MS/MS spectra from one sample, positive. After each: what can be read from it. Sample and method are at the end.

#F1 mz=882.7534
67.055	837	C5H7+
69.070	409	C5H9+
79.055	339	C6H7+
81.070	868	C6H9+
83.086	303	C6H11+
91.055	514	C7H7+
93.070	421	C7H9+
95.086	999	C7H11+
105.070	331	C8H9+
107.086	265	C8H11+
109.101	513	C8H13+
119.085	328	C9H11+
121.101	303	C9H13+
561.487	942
ID: C56H100NO6+; most likely C56H96O6 as [M+NH4]+. No structure assigned. Class: Glycerolipids. Eluted at 18.0 min.

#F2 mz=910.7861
67.055	612	C5H7+
69.071	283	C5H9+
79.055	353	C6H7+
81.070	767	C6H9+
83.086	277	C6H11+
91.055	467	C7H7+
93.070	332	C7H9+
95.086	722	C7H11+
105.070	306	C8H9+
109.101	334	C8H13+
119.086	297	C9H11+
121.101	307	C9H13+
203.180	258	C15H23+
589.519	999	C38H69O4+
ID: C58H104NO6+; most likely C58H100O6 as [M+NH4]+. No structure assigned. Class: Glycerolipids. Eluted at 18.3 min.

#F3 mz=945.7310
69.071	33	C5H9+
71.086	36	C5H11+
81.070	80	C6H9+
83.086	83	C6H11+
88.076	67
92.019	62
95.086	117	C7H11+
109.101	74	C8H13+
116.968	36
195.037	65
577.519	68	C37H69O4+
647.459	74
673.474	83
945.728	999	C59H102KO6+ precursor
ID: Ion formula probably C59H102KO6+. Eluted at 18.5 min.

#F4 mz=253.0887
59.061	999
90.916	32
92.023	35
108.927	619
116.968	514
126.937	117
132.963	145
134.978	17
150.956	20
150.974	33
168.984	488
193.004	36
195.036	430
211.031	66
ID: Not annotated. Eluted at 18.5 min.

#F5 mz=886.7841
67.055	634	C5H7+
69.071	404	C5H9+
81.070	999	C6H9+
83.086	443	C6H11+
92.022	358
93.070	359	C7H9+
95.086	954	C7H11+
97.102	357	C7H13+
109.101	402	C8H13+
121.101	405	C9H13+
587.503	343
589.519	385	C38H69O4+
591.534	432	C38H71O4+
606.619	350	C40H80NO2+
ID: Composition C56H104NO6+; not identified further. Class: Glycerolipids. Eluted at 18.6 min.

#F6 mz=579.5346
55.055	56	C4H7+
57.071	376	C4H9+
67.055	144	C5H7+
69.071	142	C5H9+
71.086	434	C5H11+
81.070	239	C6H9+
83.086	178	C6H11+
85.102	253	C6H13+
95.086	346	C7H11+
97.101	120	C7H13+
109.101	181	C8H13+
111.117	42	C8H15+
123.117	76	C9H15+
579.534	999	C37H71O4+ precursor
ID: Composition C37H71O4+; not identified further. Class: Glycerolipids. Eluted at 19.2 min.

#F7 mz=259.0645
62.015	15
92.020	88
97.065	13
106.066	152	C7H8N+ (loss of C5H3N3OS)
204.953	17
217.018	999	C9H5N4OS+ (loss of C3H6)
218.021	130
259.066	212	C12H11N4OS+ precursor
ID: Best formula C12H10N4OS as [M+H]+; not identified further. Eluted at 19.8 min.

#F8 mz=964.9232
67.055	267	C5H7+
71.086	583	C5H11+
81.070	577	C6H9+
83.086	346	C6H11+
85.102	401	C6H13+
95.086	644	C7H11+
97.102	298	C7H13+
109.101	458	C8H13+
551.499	338
565.516	371
663.627	270
677.645	550	C44H85O4+
691.661	999	C45H87O4+
705.674	298
ID: Composition C61H122NO6+; not identified further. Class: Glycerolipids. Eluted at 20.2 min.

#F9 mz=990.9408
69.071	366	C5H9+
71.086	475	C5H11+
81.070	636	C6H9+
83.086	590	C6H11+
85.102	455	C6H13+
95.086	999	C7H11+
97.101	417	C7H13+
109.101	577	C8H13+
123.117	243	C9H15+
577.515	394
691.657	765
717.674	853
719.688	324
731.685	254
ID: Ion formula probably C63H124NO6+. Eluted at 20.2 min.

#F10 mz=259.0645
52.040	17
70.066	19
92.020	80
92.025	37
93.058	24
106.065	188	C7H8N+ (loss of C5H3N3OS)
217.018	999	C9H5N4OS+ (loss of C3H6)
218.021	136
259.065	434	C12H11N4OS+ precursor
ID: Level 4: C12H11N4OS+. Eluted at 20.5 min.

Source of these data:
Organism or sample type: Homo sapiens
MS platform: Q-Exactive MS
Study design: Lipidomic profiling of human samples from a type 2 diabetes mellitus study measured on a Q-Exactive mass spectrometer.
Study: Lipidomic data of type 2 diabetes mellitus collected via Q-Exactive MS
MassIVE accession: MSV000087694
